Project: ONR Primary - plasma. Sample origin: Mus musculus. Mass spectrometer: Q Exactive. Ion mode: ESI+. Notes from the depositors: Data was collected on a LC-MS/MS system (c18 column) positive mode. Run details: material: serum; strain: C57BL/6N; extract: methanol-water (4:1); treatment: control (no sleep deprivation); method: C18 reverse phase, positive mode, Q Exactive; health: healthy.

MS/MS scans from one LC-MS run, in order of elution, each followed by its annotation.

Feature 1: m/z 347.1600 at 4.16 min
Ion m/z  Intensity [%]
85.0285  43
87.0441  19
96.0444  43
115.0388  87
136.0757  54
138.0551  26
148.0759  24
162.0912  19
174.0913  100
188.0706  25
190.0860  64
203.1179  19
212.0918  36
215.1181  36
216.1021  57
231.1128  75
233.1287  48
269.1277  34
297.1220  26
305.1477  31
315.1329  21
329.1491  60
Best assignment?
Likely formula C18H22N2O5 ([M+H]+, ion C18H23N2O5+). Confidence 0.86.
Peaks: m/z 329.1491 C18H21N2O4+ (H2O lost); m/z 315.1329 C17H19N2O4+ (CH4O lost); m/z 297.1220 C17H17N2O3+ (CH6O2 lost); m/z 269.1277 C16H17N2O2+ (C2H6O3 lost); m/z 233.1287 C13H17N2O2+; m/z 231.1128 C13H15N2O2+; m/z 216.1021 C13H14NO2+; m/z 215.1181 C13H15N2O+; m/z 212.0918 C10H14NO4+; m/z 203.1179 C12H15N2O+; m/z 190.0860 C11H12NO2+; m/z 188.0706 C11H10NO2+; m/z 174.0913 C11H12NO+; m/z 162.0912 C10H12NO+; m/z 148.0759 C9H10NO+; m/z 138.0551 C7H8NO2+; m/z 136.0757 C8H10NO+; m/z 115.0388 C5H7O3+; m/z 96.0444 C5H6NO+; m/z 87.0441 C4H7O2+; m/z 85.0285 C4H5O2+

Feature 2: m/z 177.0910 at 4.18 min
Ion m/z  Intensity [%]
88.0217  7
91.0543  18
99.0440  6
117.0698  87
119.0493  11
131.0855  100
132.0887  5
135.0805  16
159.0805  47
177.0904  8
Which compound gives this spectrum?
Likely formula C11H12O2 ([M+H]+, ion C11H13O2+). Confidence 0.98.
Peaks: m/z 177.0904 precursor; m/z 159.0805 C11H11O+ (H2O lost); m/z 135.0805 C9H11O+ (C2H2O lost); m/z 131.0855 C10H11+ (CH2O2 lost); m/z 119.0493 C8H7O+ (C3H6O lost); m/z 117.0698 C9H9+ (C2H4O2 lost); m/z 99.0440 C5H7O2+ (C6H6 lost); m/z 91.0543 C7H7+ (C4H6O2 lost)

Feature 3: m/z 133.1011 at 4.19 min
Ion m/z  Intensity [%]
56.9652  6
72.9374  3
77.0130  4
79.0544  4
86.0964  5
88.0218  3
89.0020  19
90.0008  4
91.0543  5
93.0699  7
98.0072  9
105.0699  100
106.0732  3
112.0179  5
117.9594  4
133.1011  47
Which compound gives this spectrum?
Composition C10H13+; not identified further. Confidence 1.00.
Peaks: m/z 133.1011 precursor; m/z 105.0699 C8H9+ (C2H4 lost); m/z 93.0699 C7H9+ (C3H4 lost); m/z 91.0543 C7H7+ (C3H6 lost); m/z 79.0544 C6H7+ (C4H6 lost)

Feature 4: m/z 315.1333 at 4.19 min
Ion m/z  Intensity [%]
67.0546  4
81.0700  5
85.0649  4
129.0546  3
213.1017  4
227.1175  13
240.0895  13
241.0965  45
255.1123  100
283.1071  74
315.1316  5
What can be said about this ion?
Composition C17H19N2O4+; not identified further. Confidence 1.00.
Peaks: m/z 315.1316 precursor; m/z 283.1071 C16H15N2O3+ (CH4O lost); m/z 255.1123 C15H15N2O2+ (C2H4O2 lost); m/z 241.0965 C14H13N2O2+ (C3H6O2 lost); m/z 240.0895 C14H12N2O2+•; m/z 227.1175 C14H15N2O+ (C3H4O3 lost); m/z 81.0700 C6H9+

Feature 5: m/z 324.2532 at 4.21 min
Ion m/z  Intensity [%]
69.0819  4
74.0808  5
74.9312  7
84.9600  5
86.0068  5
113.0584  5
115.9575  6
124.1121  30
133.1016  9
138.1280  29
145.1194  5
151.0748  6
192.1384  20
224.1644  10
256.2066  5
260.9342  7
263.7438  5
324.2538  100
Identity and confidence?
Composition C19H34NO3+; not identified further. Confidence 0.90.
Peaks: m/z 324.2538 precursor; m/z 256.2066 C18H26N+ (CH8O3 lost); m/z 224.1644 C13H22NO2+; m/z 192.1384 C12H18NO+; m/z 151.0748 C9H11O2+; m/z 138.1280 C9H16N+; m/z 133.1016 C10H13+; m/z 124.1121 C8H14N+

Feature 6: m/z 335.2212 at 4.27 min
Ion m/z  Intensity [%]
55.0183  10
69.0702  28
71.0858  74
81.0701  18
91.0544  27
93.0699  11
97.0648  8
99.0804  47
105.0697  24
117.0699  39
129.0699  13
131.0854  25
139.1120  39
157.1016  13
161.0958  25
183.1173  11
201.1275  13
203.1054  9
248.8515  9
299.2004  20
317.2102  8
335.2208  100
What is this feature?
Composition C20H31O4+; not identified further. Confidence 1.00.
Peaks: m/z 335.2208 precursor; m/z 317.2102 C20H29O3+ (H2O lost); m/z 299.2004 C20H27O2+ (2 H2O lost); m/z 201.1275 C14H17O+; m/z 183.1173 C14H15+; m/z 161.0958 C11H13O+; m/z 157.1016 C12H13+; m/z 139.1120 C9H15O+; m/z 131.0854 C10H11+; m/z 129.0699 C10H9+; m/z 117.0699 C9H9+; m/z 105.0697 C8H9+; m/z 99.0804 C6H11O+; m/z 97.0648 C6H9O+; m/z 93.0699 C7H9+; m/z 91.0544 C7H7+; m/z 81.0701 C6H9+; m/z 71.0858 C5H11+; m/z 69.0702 C5H9+; m/z 55.0183 C3H3O+

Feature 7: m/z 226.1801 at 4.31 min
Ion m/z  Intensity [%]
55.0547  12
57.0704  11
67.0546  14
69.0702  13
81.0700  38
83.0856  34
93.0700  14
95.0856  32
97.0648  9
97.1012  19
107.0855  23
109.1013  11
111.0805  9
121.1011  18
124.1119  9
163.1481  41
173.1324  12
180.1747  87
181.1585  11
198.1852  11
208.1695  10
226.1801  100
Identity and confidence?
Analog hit: FA 13:1;O2 | [M+H-H2O]+ | delta -0.9840 | +HN -O. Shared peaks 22, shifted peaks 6. Ion formula C13H24NO2+. Reads as O replaced by NH (such as acid to amide). The link is tentative.
Peaks: m/z 226.1801 precursor; m/z 181.1585 C12H21O+ (CH3NO lost); m/z 180.1747 C12H22N+ (CH2O2 lost); m/z 163.1481 C12H19+ (CH5NO2 lost); m/z 124.1119 C8H14N+; m/z 121.1011 C9H13+; m/z 111.0805 C7H11O+; m/z 109.1013 C8H13+; m/z 107.0855 C8H11+; m/z 97.1012 C7H13+; m/z 97.0648 C6H9O+; m/z 95.0856 C7H11+; m/z 93.0700 C7H9+; m/z 83.0856 C6H11+; m/z 81.0700 C6H9+; m/z 69.0702 C5H9+; m/z 67.0546 C5H7+; m/z 57.0704 C4H9+; m/z 55.0547 C4H7+

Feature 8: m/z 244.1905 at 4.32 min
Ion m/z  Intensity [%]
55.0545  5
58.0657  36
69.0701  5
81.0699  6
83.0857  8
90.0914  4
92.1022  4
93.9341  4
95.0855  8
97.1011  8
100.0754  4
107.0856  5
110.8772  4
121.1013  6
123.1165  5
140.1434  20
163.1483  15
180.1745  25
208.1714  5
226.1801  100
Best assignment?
Likely formula C13H25NO3 ([M+H]+, ion C13H26NO3+). Class: Fatty Acyls. Confidence 0.93.
Peaks: m/z 226.1801 C13H24NO2+ (H2O lost); m/z 180.1745 C12H22N+ (CH2O2 + H2O lost); m/z 163.1483 C12H19+ (CH7NO3 lost); m/z 140.1434 C9H18N+; m/z 123.1165 C9H15+; m/z 121.1013 C9H13+; m/z 107.0856 C8H11+; m/z 97.1011 C7H13+; m/z 95.0855 C7H11+; m/z 83.0857 C6H11+; m/z 81.0699 C6H9+; m/z 69.0701 C5H9+; m/z 58.0657 C3H8N+; m/z 55.0545 C4H7+
Structure candidates for C13H25NO3 [M+H]+, most likely first: 13-amino-13-oxotridecanoic acid, NC(=O)CCCCCCCCCCCC(=O)O (in silico), p=0.21; something else, p=0.79

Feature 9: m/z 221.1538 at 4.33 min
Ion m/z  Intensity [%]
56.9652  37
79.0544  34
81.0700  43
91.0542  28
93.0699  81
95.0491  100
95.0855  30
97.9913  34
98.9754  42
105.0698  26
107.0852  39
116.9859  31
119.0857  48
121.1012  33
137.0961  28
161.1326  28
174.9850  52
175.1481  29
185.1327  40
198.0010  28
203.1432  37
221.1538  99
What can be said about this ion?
Composition C14H21O2+; not identified further. Confidence 0.98.
Peaks: m/z 221.1538 precursor; m/z 203.1432 C14H19O+ (H2O lost); m/z 185.1327 C14H17+ (2 H2O lost); m/z 175.1481 C13H19+ (CH2O2 lost); m/z 161.1326 C12H17+ (C2H4O2 lost); m/z 137.0961 C9H13O+ (C5H8O lost); m/z 121.1012 C9H13+; m/z 119.0857 C9H11+; m/z 107.0852 C8H11+; m/z 105.0698 C8H9+; m/z 95.0855 C7H11+; m/z 95.0491 C6H7O+; m/z 93.0699 C7H9+; m/z 91.0542 C7H7+; m/z 81.0700 C6H9+; m/z 79.0544 C6H7+

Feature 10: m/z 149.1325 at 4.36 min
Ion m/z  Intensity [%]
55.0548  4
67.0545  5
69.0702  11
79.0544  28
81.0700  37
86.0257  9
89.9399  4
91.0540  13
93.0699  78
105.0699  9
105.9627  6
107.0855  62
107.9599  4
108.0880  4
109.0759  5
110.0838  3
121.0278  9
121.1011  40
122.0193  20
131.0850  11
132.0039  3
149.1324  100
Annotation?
Composition C11H17+; not identified further. Confidence 1.00.
Peaks: m/z 149.1324 precursor; m/z 121.1011 C9H13+ (C2H4 lost); m/z 107.0855 C8H11+ (C3H6 lost); m/z 105.0699 C8H9+ (C3H8 lost); m/z 93.0699 C7H9+ (C4H8 lost); m/z 91.0540 C7H7+ (C4H10 lost); m/z 81.0700 C6H9+ (C5H8 lost); m/z 79.0544 C6H7+ (C5H10 lost); m/z 69.0702 C5H9+ (C6H8 lost); m/z 67.0545 C5H7+ (C6H10 lost); m/z 55.0548 C4H7+ (C7H10 lost)

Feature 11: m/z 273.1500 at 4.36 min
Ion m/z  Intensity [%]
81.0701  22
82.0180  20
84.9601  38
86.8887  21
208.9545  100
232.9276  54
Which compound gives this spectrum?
Not annotated.

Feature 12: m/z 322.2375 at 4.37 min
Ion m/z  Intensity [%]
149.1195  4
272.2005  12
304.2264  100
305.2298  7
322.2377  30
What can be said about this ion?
Likely formula C19H31NO3 ([M+H]+, ion C19H32NO3+). Confidence 0.99.
Peaks: m/z 322.2377 precursor; m/z 304.2264 C19H30NO2+ (H2O lost); m/z 272.2005 C18H26NO+ (CH6O2 lost)

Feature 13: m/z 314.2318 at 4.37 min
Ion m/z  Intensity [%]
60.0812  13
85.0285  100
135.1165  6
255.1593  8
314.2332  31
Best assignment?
CAR 10:1, C17H32NO4, [M]+ (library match).
Peaks: m/z 314.2332 precursor; m/z 255.1593 C14H23O4+ (C3H9N lost); m/z 135.1165 C10H15+; m/z 85.0285 C4H5O2+; m/z 60.0812 C3H10N+

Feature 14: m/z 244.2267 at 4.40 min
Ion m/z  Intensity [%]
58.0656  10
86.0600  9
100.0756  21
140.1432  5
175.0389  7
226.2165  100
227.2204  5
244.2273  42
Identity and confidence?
Likely formula C14H29NO2 ([M+H]+, ion C14H30NO2+). Confidence 0.94.
Peaks: m/z 244.2273 precursor; m/z 226.2165 C14H28NO+ (H2O lost); m/z 140.1432 C9H18N+; m/z 100.0756 C5H10NO+; m/z 86.0600 C4H8NO+; m/z 58.0656 C3H8N+

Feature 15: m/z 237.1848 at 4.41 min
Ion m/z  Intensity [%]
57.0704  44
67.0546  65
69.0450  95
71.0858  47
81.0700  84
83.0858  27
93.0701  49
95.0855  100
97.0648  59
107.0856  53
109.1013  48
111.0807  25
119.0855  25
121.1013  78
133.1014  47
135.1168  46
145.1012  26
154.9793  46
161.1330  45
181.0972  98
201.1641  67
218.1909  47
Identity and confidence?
Likely formula C15H24O2 ([M+H]+, ion C15H25O2+). Confidence 0.92.
Peaks: m/z 201.1641 C15H21+ (2 H2O lost); m/z 161.1330 C12H17+ (C3H8O2 lost); m/z 135.1168 C10H15+; m/z 133.1014 C10H13+; m/z 121.1013 C9H13+; m/z 119.0855 C9H11+; m/z 111.0807 C7H11O+; m/z 109.1013 C8H13+; m/z 107.0856 C8H11+; m/z 97.0648 C6H9O+; m/z 95.0855 C7H11+; m/z 93.0701 C7H9+; m/z 83.0858 C6H11+; m/z 81.0700 C6H9+; m/z 71.0858 C5H11+; m/z 67.0546 C5H7+; m/z 57.0704 C4H9+

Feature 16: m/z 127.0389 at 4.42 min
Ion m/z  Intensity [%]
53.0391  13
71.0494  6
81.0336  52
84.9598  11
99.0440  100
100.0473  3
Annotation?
Composition C6H7O3+; not identified further. Confidence 1.00.
Peaks: m/z 99.0440 C5H7O2+ (CO lost); m/z 81.0336 C5H5O+ (CH2O2 lost); m/z 71.0494 C4H7O+ (C2O2 lost); m/z 53.0391 C4H5+ (C2H2O3 lost)

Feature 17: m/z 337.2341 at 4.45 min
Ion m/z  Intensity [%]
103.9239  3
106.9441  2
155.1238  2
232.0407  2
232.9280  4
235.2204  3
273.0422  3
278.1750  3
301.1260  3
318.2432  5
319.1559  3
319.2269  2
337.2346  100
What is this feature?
No confident match or formula.

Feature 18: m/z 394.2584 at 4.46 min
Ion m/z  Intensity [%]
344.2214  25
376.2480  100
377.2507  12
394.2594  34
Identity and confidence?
Likely formula C22H35NO5 ([M+H]+, ion C22H36NO5+). Class: Prenol lipids. Confidence 0.99.
Peaks: m/z 394.2594 precursor; m/z 376.2480 C22H34NO4+ (H2O lost); m/z 344.2214 C21H30NO3+ (CH6O2 lost)

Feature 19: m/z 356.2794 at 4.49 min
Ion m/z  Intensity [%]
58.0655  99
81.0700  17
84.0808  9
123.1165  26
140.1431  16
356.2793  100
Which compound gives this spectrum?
Composition C20H38NO4+; not identified further. Class: Fatty Acyls. Confidence 1.00.
Peaks: m/z 356.2793 precursor; m/z 140.1431 C9H18N+; m/z 123.1165 C9H15+; m/z 84.0808 C5H10N+; m/z 81.0700 C6H9+; m/z 58.0655 C3H8N+

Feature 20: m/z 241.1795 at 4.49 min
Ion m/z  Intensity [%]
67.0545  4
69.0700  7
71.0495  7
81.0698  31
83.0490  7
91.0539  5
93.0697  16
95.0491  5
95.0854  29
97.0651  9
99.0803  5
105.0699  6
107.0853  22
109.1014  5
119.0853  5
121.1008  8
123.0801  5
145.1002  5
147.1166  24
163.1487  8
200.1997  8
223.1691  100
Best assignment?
Composition C14H25O3+; not identified further. Confidence 0.98.
Peaks: m/z 223.1691 C14H23O2+ (H2O lost); m/z 163.1487 C12H19+ (C2H6O3 lost); m/z 147.1166 C11H15+ (C3H10O3 lost); m/z 145.1002 C11H13+ (C3H12O3 lost); m/z 123.0801 C8H11O+; m/z 121.1008 C9H13+; m/z 119.0853 C9H11+; m/z 109.1014 C8H13+; m/z 107.0853 C8H11+; m/z 105.0699 C8H9+; m/z 99.0803 C6H11O+; m/z 97.0651 C6H9O+; m/z 95.0854 C7H11+; m/z 95.0491 C6H7O+; m/z 93.0697 C7H9+; m/z 91.0539 C7H7+; m/z 83.0490 C5H7O+; m/z 81.0698 C6H9+; m/z 71.0495 C4H7O+; m/z 69.0700 C5H9+; m/z 67.0545 C5H7+

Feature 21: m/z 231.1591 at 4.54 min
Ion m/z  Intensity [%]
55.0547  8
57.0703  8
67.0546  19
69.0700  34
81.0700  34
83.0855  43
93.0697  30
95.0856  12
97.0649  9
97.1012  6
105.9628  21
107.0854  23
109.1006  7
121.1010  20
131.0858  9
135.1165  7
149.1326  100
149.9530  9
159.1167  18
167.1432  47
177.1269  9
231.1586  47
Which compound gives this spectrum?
Tentative: Dodecanedioic acid (C12H22O4, [M+H]+), O=C(O)CCCCCCCCCCC(=O)O, or a close isomer. Chain, branch and double-bond positions are not determined. Class: Fatty Acyls.
Peaks: m/z 231.1586 precursor; m/z 177.1269 C12H17O+ (3 H2O lost); m/z 167.1432 C11H19O+ (CH2O2 + H2O lost); m/z 159.1167 C12H15+ (H8O4 lost); m/z 149.1326 C11H17+ (CH6O4 lost); m/z 135.1165 C10H15+ (C2H8O4 lost); m/z 131.0858 C10H11+; m/z 121.1010 C9H13+; m/z 109.1006 C8H13+; m/z 107.0854 C8H11+; m/z 97.1012 C7H13+; m/z 97.0649 C6H9O+; m/z 95.0856 C7H11+; m/z 93.0697 C7H9+; m/z 83.0855 C6H11+; m/z 81.0700 C6H9+; m/z 69.0700 C5H9+; m/z 67.0546 C5H7+; m/z 57.0703 C4H9+; m/z 55.0547 C4H7+

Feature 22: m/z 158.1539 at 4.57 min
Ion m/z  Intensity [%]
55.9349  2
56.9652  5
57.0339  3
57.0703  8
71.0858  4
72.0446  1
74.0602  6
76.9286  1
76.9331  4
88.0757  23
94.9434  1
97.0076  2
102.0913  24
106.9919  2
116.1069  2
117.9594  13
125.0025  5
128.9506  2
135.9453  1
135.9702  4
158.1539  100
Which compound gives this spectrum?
Likely formula C9H19NO ([M+H]+, ion C9H20NO+). Confidence 0.93.
Peaks: m/z 158.1539 precursor; m/z 116.1069 C6H14NO+ (C3H6 lost); m/z 102.0913 C5H12NO+ (C4H8 lost); m/z 88.0757 C4H10NO+ (C5H10 lost); m/z 74.0602 C3H8NO+ (C6H12 lost); m/z 72.0446 C3H6NO+ (C6H14 lost); m/z 71.0858 C5H11+ (C4H9NO lost); m/z 57.0703 C4H9+; m/z 57.0339 C3H5O+

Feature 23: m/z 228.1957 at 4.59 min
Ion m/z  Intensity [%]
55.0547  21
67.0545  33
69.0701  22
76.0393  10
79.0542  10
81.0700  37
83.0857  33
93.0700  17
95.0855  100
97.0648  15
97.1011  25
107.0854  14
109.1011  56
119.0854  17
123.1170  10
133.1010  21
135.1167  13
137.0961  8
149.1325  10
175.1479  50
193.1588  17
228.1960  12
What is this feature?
Composition C13H26NO2+; not identified further. Class: Fatty Acyls. Confidence 1.00.
Peaks: m/z 228.1960 precursor; m/z 193.1588 C13H21O+ (H2O + NH3 lost); m/z 175.1479 C13H19+ (2 H2O + NH3 lost); m/z 149.1325 C11H17+ (C2H9NO2 lost); m/z 135.1167 C10H15+ (C3H11NO2 lost); m/z 133.1010 C10H13+ (C3H13NO2 lost); m/z 123.1170 C9H15+; m/z 119.0854 C9H11+; m/z 109.1011 C8H13+; m/z 107.0854 C8H11+; m/z 97.1011 C7H13+; m/z 97.0648 C6H9O+; m/z 95.0855 C7H11+; m/z 93.0700 C7H9+; m/z 83.0857 C6H11+; m/z 81.0700 C6H9+; m/z 79.0542 C6H7+; m/z 76.0393 C2H6NO2+; m/z 69.0701 C5H9+; m/z 67.0545 C5H7+; m/z 55.0547 C4H7+

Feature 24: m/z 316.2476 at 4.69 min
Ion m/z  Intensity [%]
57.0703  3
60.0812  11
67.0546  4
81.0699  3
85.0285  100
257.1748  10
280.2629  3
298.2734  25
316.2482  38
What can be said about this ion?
CAR 10:0, C17H33NO4, [M+H]+; acylcarnitine by its class-specific fragments.
Peaks: m/z 316.2482 precursor; m/z 257.1748 C14H25O4+ (C3H9N lost); m/z 85.0285 C4H5O2+; m/z 60.0812 C3H10N+

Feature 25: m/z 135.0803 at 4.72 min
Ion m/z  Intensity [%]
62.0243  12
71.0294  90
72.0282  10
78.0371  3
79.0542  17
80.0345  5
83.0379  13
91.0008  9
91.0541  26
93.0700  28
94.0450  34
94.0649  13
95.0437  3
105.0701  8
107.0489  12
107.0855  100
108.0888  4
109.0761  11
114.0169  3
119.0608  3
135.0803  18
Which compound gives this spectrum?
Likely formula C9H10O ([M+H]+, ion C9H11O+). Class: Benzene and substituted derivatives. Confidence 0.95.
Peaks: m/z 135.0803 precursor; m/z 107.0855 C8H11+ (CO lost); m/z 107.0489 C7H7O+ (C2H4 lost); m/z 105.0701 C8H9+ (CH2O lost); m/z 93.0700 C7H9+ (C2H2O lost); m/z 91.0541 C7H7+ (C2H4O lost); m/z 79.0542 C6H7+ (C3H4O lost)
Structure candidates for C9H10O [M+H]+, most likely first: 2,4-Dimethylbenzaldehyde, Cc1ccc(C=O)c(C)c1, p=0.15; 3,4-Dimethylbenzaldehyde, Cc1ccc(C=O)cc1C, p=0.09; 3,5-Dimethylbenzaldehyde, Cc1cc(C)cc(C=O)c1, p=0.05; 2,3-Dimethylbenzaldehyde, Cc1cccc(C=O)c1C, p=0.04; something else, p=0.67
